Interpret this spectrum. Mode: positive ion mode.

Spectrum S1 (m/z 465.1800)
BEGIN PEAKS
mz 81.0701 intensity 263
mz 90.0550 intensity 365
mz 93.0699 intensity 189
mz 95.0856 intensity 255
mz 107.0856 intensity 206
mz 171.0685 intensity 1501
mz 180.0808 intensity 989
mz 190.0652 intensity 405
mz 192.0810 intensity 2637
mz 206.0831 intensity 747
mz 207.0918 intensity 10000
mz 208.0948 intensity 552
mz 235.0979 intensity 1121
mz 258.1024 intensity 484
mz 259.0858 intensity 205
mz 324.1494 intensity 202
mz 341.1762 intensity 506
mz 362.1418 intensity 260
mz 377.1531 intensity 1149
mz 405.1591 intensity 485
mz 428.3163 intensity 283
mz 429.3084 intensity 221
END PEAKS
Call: [M+H]+ of C24H25ClN6O2; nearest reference CCCCc1nc(Cl)c(COC(C)=O)n1Cc1ccc(-c2ccccc2-c2nnn[nH]2)cc1, or a close isomer. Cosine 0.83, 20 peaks. Eluted at 277 s.
Peak assignments: 405.1591: C22H22ClN6+ | 377.1531: C22H22ClN4+ | 362.1418: C22H21ClN3+ | 259.0858: C17H11N2O+ | 258.1024: C17H12N3+ | 235.0979: C14H11N4+ | 207.0918: C14H11N2+ | 192.0810: C14H10N+ | 190.0652: C14H8N+ | 180.0808: C13H10N+ | 171.0685: C8H12ClN2+

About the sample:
Organism: Homo sapiens
Instrument: Q Exactive
Study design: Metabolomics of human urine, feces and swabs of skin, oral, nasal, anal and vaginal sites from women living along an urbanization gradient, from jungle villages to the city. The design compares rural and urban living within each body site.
Sample: extract: ethanol-water (9:1); clinical group: healthy; method: C18 positive ESI, Q Exactive; material: feces
Dataset: Amerindians UrbanizationGradient
Keywords: feces, urine, skin, urban
MassIVE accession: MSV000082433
